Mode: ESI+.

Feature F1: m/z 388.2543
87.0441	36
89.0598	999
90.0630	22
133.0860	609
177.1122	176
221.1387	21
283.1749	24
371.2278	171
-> Octaethylene glycol, OCCOCCOCCOCCOCCOCCOCCOCCO; C16H34O9, [M+NH4]+. No standard was run. Class: Organooxygen compounds. RT 108 s.
Annotated peaks: 89.0598: C4H9O2+ (*CCOCCO); 133.0860: C6H13O3+ (*CCOCCOCCO); 177.1122: C8H17O4+ (*CCOCCOCCOCCO); 371.2278: C16H35O9+ loss of NH3
Candidates for C16H34O9 [M+NH4]+, with the chance of each: Octaethylene glycol, OCCOCCOCCOCCOCCOCCOCCOCCO: 0.90; not listed: 0.10

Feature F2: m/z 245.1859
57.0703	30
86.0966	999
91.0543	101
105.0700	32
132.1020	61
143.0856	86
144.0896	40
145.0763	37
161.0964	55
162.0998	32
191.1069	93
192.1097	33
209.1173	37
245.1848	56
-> Ion C12H25N2O3+, likely [M+H]+ of C12H24N2O3; structure open. Class: Carboxylic acids and derivatives. RT 109 s.
Annotated peaks: 86.0966: C5H12N+; 91.0543: C7H7+; 132.1020: C6H14NO2+; 245.1848: C12H25N2O3+ precursor
Candidates for C12H24N2O3 [M+H]+, with the chance of each: Leucylleucine, CC(C)CC(N)C(=O)NC(CC(C)C)C(=O)O: 0.26; H-Leu-Ile-OH, CCC(C)C(NC(=O)C(N)CC(C)C)C(=O)O: 0.09; H-Ile-Leu-OH, CCC(C)C(N)C(=O)NC(CC(C)C)C(=O)O: 0.05; not listed: 0.60

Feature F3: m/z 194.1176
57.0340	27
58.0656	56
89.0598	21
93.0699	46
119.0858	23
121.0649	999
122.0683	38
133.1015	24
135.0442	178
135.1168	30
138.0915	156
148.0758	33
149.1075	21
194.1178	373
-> Ion C11H16NO2+, likely [M+H]+ of C11H15NO2; structure open. RT 112 s.
Annotated peaks: 58.0656: C3H8N+; 93.0699: C7H9+; 121.0649: C8H9O+ loss of C3H7NO; 135.0442: C8H7O2+ loss of C3H9N; 138.0915: C8H12NO+ loss of C3H4O; 194.1178: C11H16NO2+ precursor
Candidates for C11H15NO2 [M+H]+, with the chance of each: N-[2-(4-hydroxyphenyl)ethyl]propanamide, CCC(=O)NCCc1ccc(O)cc1: 0.21; not listed: 0.79

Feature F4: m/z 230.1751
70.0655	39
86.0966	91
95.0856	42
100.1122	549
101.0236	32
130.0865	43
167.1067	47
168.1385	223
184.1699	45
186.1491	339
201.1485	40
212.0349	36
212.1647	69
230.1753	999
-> Ion formula probably C12H24NO3+. RT 114 s.
Annotated peaks: 70.0655: C4H8N+; 86.0966: C5H12N+; 95.0856: C7H11+; 100.1122: C6H14N+; 101.0236: C4H5O3+; 130.0865: C6H12NO2+; 167.1067: C10H15O2+ loss of C2H9NO; 168.1385: C10H18NO+ loss of C2H6O2; 184.1699: C11H22NO+ loss of CH2O2; 186.1491: C10H20NO2+ loss of C2H4O; 201.1485: C11H21O3+ loss of CH3N; 212.1647: C12H22NO2+ loss of H2O; 230.1753: C12H24NO3+ precursor

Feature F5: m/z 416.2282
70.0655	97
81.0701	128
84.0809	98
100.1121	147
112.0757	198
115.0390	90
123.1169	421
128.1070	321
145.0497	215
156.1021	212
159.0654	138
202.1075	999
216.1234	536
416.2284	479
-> Ion C20H34NO8+, likely [M+H]+ of C20H33NO8; structure open. RT 116 s.
Annotated peaks: 70.0655: C4H8N+; 81.0701: C6H9+; 84.0809: C5H10N+; 100.1121: C6H14N+; 112.0757: C6H10NO+; 115.0390: C5H7O3+; 123.1169: C9H15+; 128.1070: C7H14NO+; 145.0497: C6H9O4+; 156.1021: C8H14NO2+; 159.0654: C7H11O4+; 202.1075: C9H16NO4+; 216.1234: C10H18NO4+; 416.2284: C20H34NO8+ precursor

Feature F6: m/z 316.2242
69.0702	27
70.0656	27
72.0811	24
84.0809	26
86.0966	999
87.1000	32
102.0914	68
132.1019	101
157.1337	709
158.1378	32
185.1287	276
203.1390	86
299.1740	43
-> Ion C15H30N3O4+, likely [M+H]+ of C15H29N3O4; structure open. RT 117 s.
Annotated peaks: 86.0966: C5H12N+; 102.0914: C5H12NO+; 132.1019: C6H14NO2+; 157.1337: C8H17N2O+; 185.1287: C9H17N2O2+; 203.1390: C9H19N2O3+
Candidates for C15H29N3O4 [M+H]+, with the chance of each: Ala-Ile-Ile, CCC(C)C(NC(=O)C(NC(=O)C(C)N)C(C)CC)C(=O)O: 0.08; Ala-Ile-Leu, CCC(C)C(NC(=O)C(C)N)C(=O)NC(CC(C)C)C(=O)O: 0.06; Ala-Leu-Ile, CCC(C)C(NC(=O)C(CC(C)C)NC(=O)C(C)N)C(=O)O: 0.05; Ala-Leu-Leu, CC(C)CC(NC(=O)C(CC(C)C)NC(=O)C(C)N)C(=O)O: 0.03; not listed: 0.78

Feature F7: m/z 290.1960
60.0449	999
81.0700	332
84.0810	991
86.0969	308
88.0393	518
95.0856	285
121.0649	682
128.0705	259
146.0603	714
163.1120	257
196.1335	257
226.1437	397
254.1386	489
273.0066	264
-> Ion formula probably C14H28NO5+. RT 121 s.
Annotated peaks: 60.0449: C2H6NO+; 81.0700: C6H9+; 84.0810: C5H10N+; 86.0969: C5H12N+; 88.0393: C3H6NO2+; 95.0856: C7H11+; 121.0649: C8H9O+; 128.0705: C6H10NO2+; 146.0603: C9H8NO+; 163.1120: C11H15O+; 196.1335: C11H18NO2+ loss of C3H10O3; 226.1437: C12H20NO3+ loss of C2H8O2

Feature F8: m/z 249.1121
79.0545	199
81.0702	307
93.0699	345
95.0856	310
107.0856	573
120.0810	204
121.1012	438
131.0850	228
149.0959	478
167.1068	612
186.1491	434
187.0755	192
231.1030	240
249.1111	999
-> Formula only (level 4): ion C14H17O4+; adduct uncertain. RT 122 s.
Annotated peaks: 79.0545: C6H7+; 81.0702: C6H9+; 93.0699: C7H9+; 95.0856: C7H11+; 107.0856: C8H11+; 121.1012: C9H13+; 131.0850: C10H11+; 149.0959: C10H13O+; 167.1068: C10H15O2+ loss of C4H2O2; 187.0755: C12H11O2+ loss of C2H6O2; 249.1111: C14H17O4+ precursor

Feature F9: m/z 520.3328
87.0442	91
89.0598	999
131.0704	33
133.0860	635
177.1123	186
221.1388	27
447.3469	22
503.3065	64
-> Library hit: undecaethylene glycol; C22H46O12; [M+NH4]+; OCCOCCOCCOCCOCCOCCOCCOCCOCCOCCOCCO. Compound class: Organooxygen compounds. RT 123 s.
Annotated peaks: 87.0442: C4H7O2+; 89.0598: C4H9O2+ (*CCOCCO); 131.0704: C6H11O3+; 133.0860: C6H13O3+ (*CCOCCOCCO); 177.1123: C8H17O4+ (*CCOCCOCCOCCO); 221.1388: C10H21O5+ (*CCOCCOCCOCCOCCO); 503.3065: C22H47O12+ loss of NH3

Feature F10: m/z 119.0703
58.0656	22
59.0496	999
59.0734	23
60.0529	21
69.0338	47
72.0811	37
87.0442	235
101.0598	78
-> The ion is C5H11O3+. RT 124 s.
Annotated peaks: 59.0496: C3H7O+ loss of C2H4O2; 69.0338: C4H5O+ loss of CH6O2; 87.0442: C4H7O2+ loss of CH4O; 101.0598: C5H9O2+ loss of H2O

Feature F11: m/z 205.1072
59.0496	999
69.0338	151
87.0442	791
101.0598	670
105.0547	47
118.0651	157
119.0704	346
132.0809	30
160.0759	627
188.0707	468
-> Ion C9H17O5+, likely [M+H]+ of C9H16O5; structure open. RT 124 s.
Annotated peaks: 59.0496: C3H7O+; 69.0338: C4H5O+; 87.0442: C4H7O2+; 101.0598: C5H9O2+; 105.0547: C4H9O3+; 119.0704: C5H11O3+ loss of C4H6O2
Candidates for C9H16O5 [M+H]+, with the chance of each: [(2R)-4-methoxy-4-oxobutan-2-yl] (3R)-3-hydroxybutanoate, COC(=O)CC(C)OC(=O)CC(C)O (in silico): 0.11; not listed: 0.89

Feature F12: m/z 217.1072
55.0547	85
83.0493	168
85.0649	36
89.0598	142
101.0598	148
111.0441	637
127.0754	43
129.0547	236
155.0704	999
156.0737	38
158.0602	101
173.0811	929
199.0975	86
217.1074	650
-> The ion is C10H17O5+. RT 124 s.
Annotated peaks: 55.0547: C4H7+; 83.0493: C5H7O+; 89.0598: C4H9O2+; 101.0598: C5H9O2+; 111.0441: C6H7O2+; 127.0754: C7H11O2+ loss of C3H6O3; 129.0547: C6H9O3+ loss of C4H8O2; 155.0704: C8H11O3+ loss of C2H6O2; 173.0811: C8H13O4+ loss of C2H4O; 199.0975: C10H15O4+ loss of H2O; 217.1074: C10H17O5+ precursor

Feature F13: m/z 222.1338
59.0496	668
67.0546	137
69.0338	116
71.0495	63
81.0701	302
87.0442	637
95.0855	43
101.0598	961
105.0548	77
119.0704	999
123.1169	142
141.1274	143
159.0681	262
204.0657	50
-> Ion C9H20NO5+, likely [M+NH4]+ of C9H16O5; structure open. RT 125 s.
Annotated peaks: 59.0496: C3H7O+; 67.0546: C5H7+; 69.0338: C4H5O+; 71.0495: C4H7O+; 81.0701: C6H9+; 87.0442: C4H7O2+; 95.0855: C7H11+; 101.0598: C5H9O2+; 105.0548: C4H9O3+; 119.0704: C5H11O3+
Candidates for C9H16O5 [M+NH4]+, with the chance of each: [(2R)-4-methoxy-4-oxobutan-2-yl] (3R)-3-hydroxybutanoate, COC(=O)CC(C)OC(=O)CC(C)O (in silico): 0.15; not listed: 0.85

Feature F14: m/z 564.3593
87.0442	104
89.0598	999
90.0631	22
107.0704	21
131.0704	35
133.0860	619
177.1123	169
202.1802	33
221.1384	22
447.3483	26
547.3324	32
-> [M+NH4]+ of dodecaethylene glycol (C24H50O13); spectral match. C(COCCO)OCCOCCOCCOCCOCCOCCOCCOCCOCCOCCO. RT 126 s.
Annotated peaks: 87.0442: C4H7O2+; 89.0598: C4H9O2+ (*CCOCCO); 131.0704: C6H11O3+; 133.0860: C6H13O3+ (*CCOCCOCCO); 177.1123: C8H17O4+ (*CCOCCOCCOCCO); 221.1384: C10H21O5+ (*CCOCCOCCOCCOCCO); 547.3324: C24H51O13+ loss of NH3

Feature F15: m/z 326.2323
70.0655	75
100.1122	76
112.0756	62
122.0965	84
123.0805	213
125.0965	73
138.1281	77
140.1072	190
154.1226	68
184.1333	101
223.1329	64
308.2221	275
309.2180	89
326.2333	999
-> The ion is C18H32NO4+. RT 129 s.
Annotated peaks: 70.0655: C4H8N+; 100.1122: C6H14N+; 112.0756: C6H10NO+; 122.0965: C8H12N+; 123.0805: C8H11O+; 125.0965: C8H13O+; 138.1281: C9H16N+; 140.1072: C8H14NO+; 154.1226: C9H16NO+; 184.1333: C10H18NO2+; 223.1329: C13H19O3+; 308.2221: C18H30NO3+ loss of H2O; 326.2333: C18H32NO4+ precursor

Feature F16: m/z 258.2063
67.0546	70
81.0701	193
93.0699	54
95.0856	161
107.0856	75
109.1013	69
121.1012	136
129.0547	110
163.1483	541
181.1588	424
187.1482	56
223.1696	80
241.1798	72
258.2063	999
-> The ion is C14H28NO3+. RT 130 s.
Annotated peaks: 67.0546: C5H7+; 81.0701: C6H9+; 93.0699: C7H9+; 95.0856: C7H11+; 107.0856: C8H11+; 109.1013: C8H13+; 121.1012: C9H13+; 129.0547: C6H9O3+; 163.1483: C12H19+ loss of C2H9NO3; 181.1588: C12H21O+ loss of C2H7NO2; 187.1482: C14H19+ loss of H9NO3; 223.1696: C14H23O2+ loss of H2O + NH3; 241.1798: C14H25O3+ loss of NH3; 258.2063: C14H28NO3+ precursor

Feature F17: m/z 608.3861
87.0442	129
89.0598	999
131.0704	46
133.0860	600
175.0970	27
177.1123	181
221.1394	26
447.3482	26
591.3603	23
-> [M+NH4]+ of C26H54O14. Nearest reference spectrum HO-PEG13-OH, OCCOCCOCCOCCOCCOCCOCCOCCOCCOCCOCCOCCOCCO; the fit is partial, so an isomer is as likely. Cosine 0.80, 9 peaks. RT 130 s.
Annotated peaks: 87.0442: C4H7O2+; 89.0598: C4H9O2+; 133.0860: C6H13O3+; 177.1123: C8H17O4+; 221.1394: C10H21O5+

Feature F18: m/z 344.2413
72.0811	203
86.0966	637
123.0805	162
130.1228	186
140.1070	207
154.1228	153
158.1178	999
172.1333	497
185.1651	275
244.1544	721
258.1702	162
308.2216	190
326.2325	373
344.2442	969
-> The ion is C18H34NO5+. RT 130 s.
Annotated peaks: 72.0811: C4H10N+; 86.0966: C5H12N+; 123.0805: C8H11O+; 130.1228: C7H16NO+; 140.1070: C8H14NO+; 154.1228: C9H16NO+; 158.1178: C8H16NO2+; 172.1333: C9H18NO2+; 244.1544: C12H22NO4+; 258.1702: C13H24NO4+ loss of C5H10O; 308.2216: C18H30NO3+ loss of 2 H2O; 326.2325: C18H32NO4+ loss of H2O; 344.2442: C18H34NO5+ precursor

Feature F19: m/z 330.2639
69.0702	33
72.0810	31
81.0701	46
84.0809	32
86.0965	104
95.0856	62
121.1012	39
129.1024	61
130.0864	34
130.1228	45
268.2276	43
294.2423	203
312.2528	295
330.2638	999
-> Ion C18H36NO4+, likely [M+H]+ of C18H35NO4; structure open. RT 132 s.
Annotated peaks: 69.0702: C5H9+; 72.0810: C4H10N+; 81.0701: C6H9+; 84.0809: C5H10N+; 86.0965: C5H12N+; 95.0856: C7H11+; 121.1012: C9H13+; 130.0864: C6H12NO2+; 130.1228: C7H16NO+; 268.2276: C16H30NO2+ loss of C2H6O2; 294.2423: C18H32NO2+ loss of 2 H2O; 312.2528: C18H34NO3+ loss of H2O; 330.2638: C18H36NO4+ precursor
Candidates for C18H35NO4 [M+H]+, with the chance of each: CC1NC(CCCCCCCCCC(O)CC(=O)O)CCC1O: 0.06; CC(O)C1CCC(CCCCCCCCCC(O)CC(=O)O)N1: 0.04; not listed: 0.90

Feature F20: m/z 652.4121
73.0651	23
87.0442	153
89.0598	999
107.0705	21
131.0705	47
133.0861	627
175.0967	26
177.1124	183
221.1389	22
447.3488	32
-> Level 3: C28H58O15 | [M+NH4]+ | HO-PEG14-OH or isomer | OCCOCCOCCOCCOCCOCCOCCOCCOCCOCCOCCOCCOCCOCCO. RT 132 s.
Annotated peaks: 73.0651: C4H9O+; 87.0442: C4H7O2+; 89.0598: C4H9O2+; 131.0705: C6H11O3+; 133.0861: C6H13O3+; 175.0967: C8H15O4+; 177.1124: C8H17O4+; 221.1389: C10H21O5+

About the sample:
Source given for the study: environmental samples
Acquired on: Q Exactive
Preparation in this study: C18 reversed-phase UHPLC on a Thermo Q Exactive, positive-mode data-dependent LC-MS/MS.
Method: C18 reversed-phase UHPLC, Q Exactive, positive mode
Project: EMP 500 Metabolomics
